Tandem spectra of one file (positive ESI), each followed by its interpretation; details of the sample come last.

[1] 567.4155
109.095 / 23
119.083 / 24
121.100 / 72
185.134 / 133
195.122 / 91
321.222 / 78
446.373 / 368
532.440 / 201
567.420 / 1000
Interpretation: No annotation. tR 6.5 min.

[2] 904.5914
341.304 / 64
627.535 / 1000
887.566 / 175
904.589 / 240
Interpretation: Likely formula C47H83O13P ([M+NH4]+, ion C47H87NO13P+). Likely class: Glycerophospholipids. tR 6.0 min.
Peaks: 904.589 = C47H87NO13P+ (precursor); 887.566 = C47H84O13P+; 627.535 = C41H71O4+; 341.304 = C21H41O3+

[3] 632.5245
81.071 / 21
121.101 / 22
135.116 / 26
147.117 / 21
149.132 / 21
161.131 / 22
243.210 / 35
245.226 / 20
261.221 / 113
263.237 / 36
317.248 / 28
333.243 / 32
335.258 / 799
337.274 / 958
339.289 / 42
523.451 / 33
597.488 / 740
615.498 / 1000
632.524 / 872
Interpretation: Lipid: DG 18:2_18:3 (C39H66O5, [M+NH4]+). Chain lengths come from the fragments; sn-positions and double-bond positions are open. tR 6.8 min.
Peaks: 632.524 = C39H70NO5+ (precursor); 615.498 = C39H67O5+; 597.488 = C39H65O4+; 339.289 = C21H39O3+; 337.274 = C21H37O3+; 335.258 = C21H35O3+; 261.221 = C18H29O+

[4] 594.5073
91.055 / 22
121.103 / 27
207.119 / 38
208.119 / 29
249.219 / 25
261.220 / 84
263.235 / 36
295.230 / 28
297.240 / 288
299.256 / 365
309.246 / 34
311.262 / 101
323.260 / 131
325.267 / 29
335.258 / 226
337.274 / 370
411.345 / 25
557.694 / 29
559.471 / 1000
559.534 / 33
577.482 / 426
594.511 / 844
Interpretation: [M+NH4]+ of DG 33:3, C36H64O5 (rule-based lipid annotation). tR 6.8 min.
Peaks: 594.511 = C36H68NO5+ (precursor); 577.482 = C36H65O5+; 559.471 = C36H63O4+; 337.274 = C21H37O3+; 335.258 = C21H35O3+; 323.260 = C20H35O3+; 311.262 = C22H33N+•; 299.256 = C18H35O3+; 261.220 = C18H29O+

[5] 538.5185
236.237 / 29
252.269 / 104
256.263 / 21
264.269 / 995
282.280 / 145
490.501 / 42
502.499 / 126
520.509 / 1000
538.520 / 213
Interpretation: ceramide; Cer 18:1;O2/16:0; C34H67NO3; [M+H]+. Double-bond positions are not determined. tR 6.7 min.
Peaks: 538.520 = C34H68NO3+ (precursor); 520.509 = C34H66NO2+; 502.499 = C34H64NO+; 490.501 = C33H64NO+; 282.280 = C18H36NO+; 264.269 = C18H34N+; 252.269 = C17H34N+

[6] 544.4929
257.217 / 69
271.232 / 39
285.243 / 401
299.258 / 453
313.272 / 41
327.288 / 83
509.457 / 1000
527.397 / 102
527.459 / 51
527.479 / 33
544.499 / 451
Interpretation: Level 3: DG 14:0_15:0 | C32H62O5 | [M+NH4]+. tR 6.9 min.
Peaks: 544.499 = C32H66NO5+ (precursor); 509.457 = C32H61O4+; 327.288 = C20H39O3+; 313.272 = C19H37O3+; 299.258 = C18H35O3+; 285.243 = C17H33O3+

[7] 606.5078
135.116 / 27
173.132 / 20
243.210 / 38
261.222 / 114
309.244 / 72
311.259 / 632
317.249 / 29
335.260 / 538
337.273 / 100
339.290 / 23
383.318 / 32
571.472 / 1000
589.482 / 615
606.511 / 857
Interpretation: diacylglycerol; DG 16:1_18:3; C37H64O5; [M+NH4]+. tR 6.7 min.
Peaks: 606.511 = C37H68NO5+ (precursor); 589.482 = C37H65O5+; 571.472 = C37H63O4+; 337.273 = C21H37O3+; 335.260 = C21H35O3+; 311.259 = C19H35O3+; 309.244 = C19H33O3+; 261.222 = C18H29O+

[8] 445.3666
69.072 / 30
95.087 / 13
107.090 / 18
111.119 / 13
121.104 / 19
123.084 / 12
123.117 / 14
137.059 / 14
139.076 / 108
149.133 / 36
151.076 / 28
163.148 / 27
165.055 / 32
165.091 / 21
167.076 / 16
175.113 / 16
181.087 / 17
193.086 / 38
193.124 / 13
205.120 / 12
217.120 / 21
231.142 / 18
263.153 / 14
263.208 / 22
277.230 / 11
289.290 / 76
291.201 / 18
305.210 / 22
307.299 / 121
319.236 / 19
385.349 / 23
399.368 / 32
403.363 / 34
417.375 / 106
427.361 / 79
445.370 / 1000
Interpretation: Ion formula C29H49O3+; adduct and structure open. tR 6.9 min.
Peaks: 445.370 = C29H49O3+ (precursor); 417.375 = C28H49O2+; 385.349 = C27H45O+; 307.299 = C21H39O+; 305.210 = C19H29O3+; 289.290 = C21H37+; 193.086 = C11H13O3+; 181.087 = C10H13O3+; 165.091 = C10H13O2+; 165.055 = C9H9O3+; 163.148 = C12H19+; 151.076 = C9H11O2+; 149.133 = C11H17+; 139.076 = C8H11O2+; 123.117 = C9H15+; 95.087 = C7H11+

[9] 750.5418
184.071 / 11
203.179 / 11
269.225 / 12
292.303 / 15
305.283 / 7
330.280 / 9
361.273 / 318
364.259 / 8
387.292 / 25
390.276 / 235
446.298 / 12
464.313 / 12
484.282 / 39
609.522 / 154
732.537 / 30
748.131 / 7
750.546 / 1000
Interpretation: Likely formula C43H76NO7P ([M+H]+, ion C43H77NO7P+). Likely class: Glycerophospholipids. tR 6.7 min.
Peaks: 750.546 = C43H77NO7P+ (precursor); 732.537 = C43H75NO6P+; 484.282 = C25H43NO6P+; 390.276 = C20H41NO4P+; 361.273 = C23H37O3+

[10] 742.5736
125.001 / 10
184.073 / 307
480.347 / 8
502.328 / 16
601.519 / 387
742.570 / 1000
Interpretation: [M+H]+ of PC O-34:3, C42H80NO7P (rule-based lipid annotation). tR 6.4 min.
Peaks: 742.570 = C42H81NO7P+ (precursor); 601.519 = C39H69O4+; 502.328 = C26H49NO6P+; 184.073 = C5H15NO4P+

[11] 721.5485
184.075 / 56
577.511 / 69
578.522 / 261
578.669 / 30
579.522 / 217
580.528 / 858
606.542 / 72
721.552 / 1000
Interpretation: Unknown. tR 6.7 min.

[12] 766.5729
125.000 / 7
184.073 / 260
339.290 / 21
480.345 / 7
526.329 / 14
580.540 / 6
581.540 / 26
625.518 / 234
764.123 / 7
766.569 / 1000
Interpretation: ether phosphatidylcholine; PC O-36:5; C44H80NO7P; [M+H]+. tR 6.4 min.
Peaks: 766.569 = C44H81NO7P+ (precursor); 526.329 = C28H49NO6P+; 339.290 = C21H39O3+; 184.073 = C5H15NO4P+

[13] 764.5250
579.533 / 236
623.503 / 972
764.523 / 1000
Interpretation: [M+H]+ of PE 38:6, C43H74NO8P (rule-based lipid annotation). Only the total of carbons and double bonds is known. tR 6.2 min.
Peaks: 764.523 = C43H75NO8P+ (precursor); 623.503 = C41H67O4+; 579.533 = C37H71O4+

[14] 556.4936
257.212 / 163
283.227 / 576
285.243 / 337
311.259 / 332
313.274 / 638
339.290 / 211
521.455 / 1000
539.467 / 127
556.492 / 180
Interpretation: Level 3: DG 30:1 | C33H62O5 | [M+NH4]+. tR 6.8 min.
Peaks: 556.492 = C33H66NO5+ (precursor); 539.467 = C33H63O5+; 521.455 = C33H61O4+; 339.290 = C21H39O3+; 313.274 = C19H37O3+; 311.259 = C19H35O3+; 285.243 = C17H33O3+; 283.227 = C17H31O3+; 257.212 = C15H29O3+

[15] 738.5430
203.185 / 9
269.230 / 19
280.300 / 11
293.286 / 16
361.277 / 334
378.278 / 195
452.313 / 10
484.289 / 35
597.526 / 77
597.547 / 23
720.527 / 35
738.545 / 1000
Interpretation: Likely formula C42H76NO7P ([M+H]+, ion C42H77NO7P+). Likely class: Glycerophospholipids. tR 6.8 min.
Peaks: 738.545 = C42H77NO7P+ (precursor); 597.526 = C40H69O3+

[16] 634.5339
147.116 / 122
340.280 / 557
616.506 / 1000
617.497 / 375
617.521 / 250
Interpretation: No confident match or formula. tR 6.7 min.

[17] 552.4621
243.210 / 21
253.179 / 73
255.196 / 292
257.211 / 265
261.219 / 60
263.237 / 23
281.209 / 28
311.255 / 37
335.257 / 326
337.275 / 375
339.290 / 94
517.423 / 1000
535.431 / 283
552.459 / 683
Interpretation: Fragments are those of a diacylglycerol. Mass fits DG 30:3, C33H58O5, as [M+NH4]+. tR 5.9 min.
Peaks: 552.459 = C33H62NO5+ (precursor); 517.423 = C33H57O4+; 339.290 = C21H39O3+; 337.275 = C21H37O3+; 335.257 = C21H35O3+; 257.211 = C15H29O3+; 255.196 = C15H27O3+; 253.179 = C15H25O3+

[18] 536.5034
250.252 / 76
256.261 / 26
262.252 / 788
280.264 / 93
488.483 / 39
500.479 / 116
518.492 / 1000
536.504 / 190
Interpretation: Likely formula C34H65NO3 ([M+H]+, ion C34H66NO3+). Likely class: Sphingolipids. tR 6.3 min.
Peaks: 536.504 = C34H66NO3+ (precursor); 518.492 = C34H64NO2+; 280.264 = C18H34NO+; 262.252 = C18H32N+; 250.252 = C17H32N+

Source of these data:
Species: Homo sapiens
Sample metadata: method: positive ion mode; time: 7 days; material: white adipose tissue; dose: 1 uM
Data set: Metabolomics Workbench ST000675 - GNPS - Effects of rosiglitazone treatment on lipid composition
